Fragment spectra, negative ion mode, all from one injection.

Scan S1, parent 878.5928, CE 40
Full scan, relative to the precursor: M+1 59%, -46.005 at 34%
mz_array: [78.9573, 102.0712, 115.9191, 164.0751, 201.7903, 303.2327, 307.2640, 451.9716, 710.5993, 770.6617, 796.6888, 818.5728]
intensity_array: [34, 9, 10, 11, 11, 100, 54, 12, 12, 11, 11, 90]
ion: [null, null, null, null, null, "C20H31O2-", "C20H35O2-", null, null, null, null, null]
Which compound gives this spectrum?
Head-group and chain ions give phosphatidylcholine: PC 20:2_20:4, C48H84NO8P, [M+HCOO]-. Double-bond positions are not determined. Observed at 7.5 min.

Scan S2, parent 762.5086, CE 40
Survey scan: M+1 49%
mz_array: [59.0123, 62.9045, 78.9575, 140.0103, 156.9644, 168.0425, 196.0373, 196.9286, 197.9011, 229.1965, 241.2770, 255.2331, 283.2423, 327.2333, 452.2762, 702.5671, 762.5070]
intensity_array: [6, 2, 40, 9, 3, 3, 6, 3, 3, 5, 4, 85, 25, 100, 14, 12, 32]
ion: [null, null, null, null, null, null, "C5H11NO5P-", null, null, "C17H25-", null, "C16H31O2-", "C21H31-", "C22H31O2-", null, null, "C43H73NO8P- (precursor)"]
What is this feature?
Head-group and chain ions give phosphatidylethanolamine: PE 16:0_22:6, C43H74NO8P, [M-H]-. Observed at 7.4 min.

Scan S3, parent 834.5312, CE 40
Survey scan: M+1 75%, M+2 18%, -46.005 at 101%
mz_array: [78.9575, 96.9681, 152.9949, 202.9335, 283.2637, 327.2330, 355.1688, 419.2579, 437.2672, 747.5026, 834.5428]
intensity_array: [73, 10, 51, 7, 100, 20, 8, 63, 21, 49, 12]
ion: [null, null, "C3H6O5P-", null, "C18H35O2-", "C22H31O2-", null, "C28H35O3-", "C21H42O7P-", null, null]
What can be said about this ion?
Ion formula C46H77NO10P-; adduct and structure open. Likely class: Glycerophospholipids. (p = 1.00). Observed at 6.7 min.

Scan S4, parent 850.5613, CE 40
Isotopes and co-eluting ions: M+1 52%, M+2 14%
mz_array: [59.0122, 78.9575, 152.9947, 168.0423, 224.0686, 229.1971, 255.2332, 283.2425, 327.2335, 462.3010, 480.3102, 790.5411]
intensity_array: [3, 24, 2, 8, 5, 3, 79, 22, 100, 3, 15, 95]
ion: [null, null, null, "C4H11NO4P-", "C7H15NO5P-", null, "C16H31O2-", "C21H31-", "C22H31O2-", null, null, null]
Best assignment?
phosphatidylcholine; PC 16:0_22:6; C46H80NO8P; [M+HCOO]-. Observed at 6.8 min.

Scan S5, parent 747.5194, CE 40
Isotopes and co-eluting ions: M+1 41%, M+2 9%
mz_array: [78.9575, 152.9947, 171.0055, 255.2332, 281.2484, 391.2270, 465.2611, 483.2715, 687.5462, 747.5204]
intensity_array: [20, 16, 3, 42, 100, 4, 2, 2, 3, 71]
ion: [null, "C3H6O5P-", null, "C16H31O2-", "C18H33O2-", null, null, null, null, "C40H76O10P- (precursor)"]
Identity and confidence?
[M-H]- of PG 16:0_18:1, C40H77O10P (rule-based lipid annotation). Observed at 7.5 min.

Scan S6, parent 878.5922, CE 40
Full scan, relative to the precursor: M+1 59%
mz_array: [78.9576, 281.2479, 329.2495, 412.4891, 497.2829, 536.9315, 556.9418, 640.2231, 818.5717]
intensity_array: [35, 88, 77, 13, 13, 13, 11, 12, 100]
ion: [null, "C18H33O2-", null, null, null, null, null, null, "C47H81NO8P- loss of C2H4O2"]
Annotation?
phosphatidylcholine; PC 18:1_22:5; C48H84NO8P; [M+HCOO]-. Observed at 7.3 min.

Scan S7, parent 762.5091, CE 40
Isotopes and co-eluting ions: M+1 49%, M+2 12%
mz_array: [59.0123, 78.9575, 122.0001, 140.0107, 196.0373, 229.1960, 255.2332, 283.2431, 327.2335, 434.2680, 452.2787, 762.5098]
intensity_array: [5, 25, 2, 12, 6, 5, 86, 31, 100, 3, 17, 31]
ion: [null, null, null, "C6H4O4-•", "C5H11NO5P-", "C17H25-", "C16H31O2-", "C21H31-", "C22H31O2-", null, "C21H43NO7P-", "C43H73NO8P- (precursor)"]
Annotation?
phosphatidylethanolamine; PE 16:0_22:6; C43H74NO8P; [M-H]-. Observed at 6.9 min.

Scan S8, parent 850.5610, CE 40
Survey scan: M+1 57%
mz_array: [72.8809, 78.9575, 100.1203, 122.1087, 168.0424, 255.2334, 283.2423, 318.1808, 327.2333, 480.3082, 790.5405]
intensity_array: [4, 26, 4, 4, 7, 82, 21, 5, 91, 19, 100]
ion: [null, null, null, null, "C4H11NO4P-", "C16H31O2-", "C21H31-", null, "C22H31O2-", "C23H47NO7P-", "C45H77NO8P- loss of C2H4O2"]
Best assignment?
Head-group and chain ions give phosphatidylcholine: PC 16:0_22:6, C46H80NO8P, [M+HCOO]-. Observed at 7.1 min.

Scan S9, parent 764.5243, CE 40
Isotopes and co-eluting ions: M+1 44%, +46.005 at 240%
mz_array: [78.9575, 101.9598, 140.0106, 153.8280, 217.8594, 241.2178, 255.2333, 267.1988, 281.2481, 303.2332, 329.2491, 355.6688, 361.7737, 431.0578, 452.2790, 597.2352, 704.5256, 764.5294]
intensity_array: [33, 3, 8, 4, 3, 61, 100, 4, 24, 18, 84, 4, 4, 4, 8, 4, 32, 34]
ion: [null, null, null, null, null, "C15H29O2-", "C16H31O2-", null, "C18H33O2-", "C20H31O2-", "C22H33O2-", null, null, null, "C21H43NO7P-", null, null, "C43H75NO8P- (precursor)"]
Best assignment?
Level 3: PE 16:0_22:5 | C43H76NO8P | [M-H]-. Chain lengths come from the fragments; sn-positions and double-bond positions are open. Observed at 7.5 min.

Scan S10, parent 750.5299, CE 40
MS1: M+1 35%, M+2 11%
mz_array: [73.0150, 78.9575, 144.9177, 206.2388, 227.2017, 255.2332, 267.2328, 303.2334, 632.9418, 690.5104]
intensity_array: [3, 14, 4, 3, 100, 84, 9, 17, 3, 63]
ion: [null, null, null, null, "C14H27O2-", "C16H31O2-", "C17H31O2-", "C20H31O2-", null, null]
Identity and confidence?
PC 14:0_16:0, C38H76NO8P, [M+HCOO]-; phosphatidylcholine by its class-specific fragments. Observed at 6.7 min.

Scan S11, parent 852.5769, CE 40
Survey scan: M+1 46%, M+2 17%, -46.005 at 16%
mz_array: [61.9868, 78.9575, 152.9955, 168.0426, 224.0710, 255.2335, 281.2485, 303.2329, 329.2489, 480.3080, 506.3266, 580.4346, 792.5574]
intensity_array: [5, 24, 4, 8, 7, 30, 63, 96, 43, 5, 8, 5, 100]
ion: [null, null, null, "C4H11NO4P-", "C14H10NO2-", "C16H31O2-", "C18H33O2-", "C20H31O2-", "C22H33O2-", "C23H47NO7P-", null, "C30H63NO7P-", null]
Identity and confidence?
Fragments are those of a phosphatidylcholine. Mass fits PC 38:5, C46H82NO8P, as [M+HCOO]-. Observed at 7.3 min.

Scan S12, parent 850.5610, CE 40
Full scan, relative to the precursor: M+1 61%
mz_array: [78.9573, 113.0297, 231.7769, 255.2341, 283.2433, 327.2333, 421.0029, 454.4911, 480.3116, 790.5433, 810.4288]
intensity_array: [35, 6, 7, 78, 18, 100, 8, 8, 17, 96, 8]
ion: [null, null, null, null, "C21H31-", "C22H31O2-", null, null, "C30H42NO4-", null, null]
Which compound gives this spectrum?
Fragments are those of a phosphatidylcholine. Mass fits PC 16:0_22:6, C46H80NO8P, as [M+HCOO]-. Observed at 7.4 min.

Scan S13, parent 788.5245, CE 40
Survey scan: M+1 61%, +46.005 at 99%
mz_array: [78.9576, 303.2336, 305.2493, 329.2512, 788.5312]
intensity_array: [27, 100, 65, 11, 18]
ion: [null, "C20H31O2-", null, null, "C45H75NO8P- (precursor)"]
Identity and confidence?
Lipid PE 40:7 (C45H76NO8P, [M-H]-); chains and positions are not fixed. (p = 0.95). Observed at 6.7 min.

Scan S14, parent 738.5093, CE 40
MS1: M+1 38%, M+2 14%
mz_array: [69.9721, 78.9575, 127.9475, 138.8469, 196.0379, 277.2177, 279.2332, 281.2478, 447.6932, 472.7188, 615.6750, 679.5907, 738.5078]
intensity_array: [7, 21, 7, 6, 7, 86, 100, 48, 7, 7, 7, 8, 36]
ion: [null, null, null, null, "C5H11NO5P-", "C18H29O2-", "C18H31O2-", "C18H33O2-", null, null, null, null, "C41H73NO8P- (precursor)"]
Which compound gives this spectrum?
phosphatidylethanolamine; PE 36:4; C41H74NO8P; [M-H]-. Only the total of carbons and double bonds is known. Observed at 6.7 min.

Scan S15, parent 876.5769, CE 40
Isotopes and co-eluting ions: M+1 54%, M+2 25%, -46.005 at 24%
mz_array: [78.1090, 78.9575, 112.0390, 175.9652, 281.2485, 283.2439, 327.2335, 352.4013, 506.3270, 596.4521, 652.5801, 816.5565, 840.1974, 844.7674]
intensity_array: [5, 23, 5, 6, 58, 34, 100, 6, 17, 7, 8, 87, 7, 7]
ion: [null, null, null, null, "C18H33O2-", null, "C22H31O2-", null, "C32H44NO4-", "C34H62NO7-", null, "C47H79NO8P- loss of C2H4O2", null, null]
Annotation?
Level 3: PC 18:1_22:6 | C48H82NO8P | [M+HCOO]-. Observed at 7.0 min.

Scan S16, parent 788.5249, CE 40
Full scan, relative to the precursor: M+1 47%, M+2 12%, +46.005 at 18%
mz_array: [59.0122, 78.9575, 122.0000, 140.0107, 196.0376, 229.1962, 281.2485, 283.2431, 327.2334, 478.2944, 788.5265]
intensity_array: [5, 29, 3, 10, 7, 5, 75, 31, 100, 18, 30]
ion: [null, null, null, "C2H7NO4P-", "C5H11NO5P-", "C17H25-", "C18H33O2-", "C21H31-", "C22H31O2-", null, "C45H75NO8P- (precursor)"]
Identity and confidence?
Head-group and chain ions give phosphatidylethanolamine: PE 18:1_22:6, C45H76NO8P, [M-H]-. Observed at 7.4 min.

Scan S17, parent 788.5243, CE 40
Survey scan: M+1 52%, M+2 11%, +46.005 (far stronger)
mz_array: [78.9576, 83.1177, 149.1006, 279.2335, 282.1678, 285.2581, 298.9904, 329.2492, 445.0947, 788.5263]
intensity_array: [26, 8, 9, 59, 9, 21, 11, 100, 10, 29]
ion: [null, null, null, "C18H31O2-", null, "C21H33-", null, "C22H33O2-", null, "C45H75NO8P- (precursor)"]
Annotation?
C45H75NO8P-; most likely C45H76NO8P as [M-H]-. No structure assigned. Likely class: Glycerophospholipids. (p = 0.97). Observed at 6.9 min.

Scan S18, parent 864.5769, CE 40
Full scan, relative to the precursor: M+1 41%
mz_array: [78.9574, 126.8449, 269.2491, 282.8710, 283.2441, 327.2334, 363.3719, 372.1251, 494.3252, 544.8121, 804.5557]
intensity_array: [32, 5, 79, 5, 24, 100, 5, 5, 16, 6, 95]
ion: [null, null, "C17H33O2-", null, null, "C22H31O2-", null, null, "C24H49NO7P-", null, "C46H79NO8P- loss of C2H4O2"]
Annotation?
[M+HCOO]- of PC 17:0_22:6, C47H82NO8P (rule-based lipid annotation). Chain lengths come from the fragments; sn-positions and double-bond positions are open. Observed at 7.4 min.

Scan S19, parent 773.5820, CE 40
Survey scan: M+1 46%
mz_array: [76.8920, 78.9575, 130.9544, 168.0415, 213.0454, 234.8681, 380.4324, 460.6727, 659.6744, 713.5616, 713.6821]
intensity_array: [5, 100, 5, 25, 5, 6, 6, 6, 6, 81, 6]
ion: [null, null, "C3O4P-", null, null, null, null, null, null, "C40H78N2O6P- loss of C2H4O2", null]
Annotation?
Level 3: SM 36:2;O2 | C41H81N2O6P | [M+HCOO]-. Observed at 6.9 min.

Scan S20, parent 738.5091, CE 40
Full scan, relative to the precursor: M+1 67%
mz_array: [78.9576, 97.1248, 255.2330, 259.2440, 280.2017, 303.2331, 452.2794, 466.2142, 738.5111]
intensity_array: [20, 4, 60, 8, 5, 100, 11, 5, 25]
ion: [null, null, "C16H31O2-", null, null, "C20H31O2-", null, null, "C41H73NO8P- (precursor)"]
What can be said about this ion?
C41H73NO8P-; most likely C41H74NO8P as [M-H]-. No structure assigned. Likely class: Glycerophospholipids. (p = 0.99). Observed at 7.4 min.

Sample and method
Species: Mus musculus
MS platform: Thermo Q Exactive Plus Orbitrap
Method: negative ion mode, reversed phase C18
Genotype: Fgf21 floxed control (wild type)
Treatment: sham surgery (control)
Material: heart
Time: 2 weeks post-surgery
This injection: sample source: Heart
Title: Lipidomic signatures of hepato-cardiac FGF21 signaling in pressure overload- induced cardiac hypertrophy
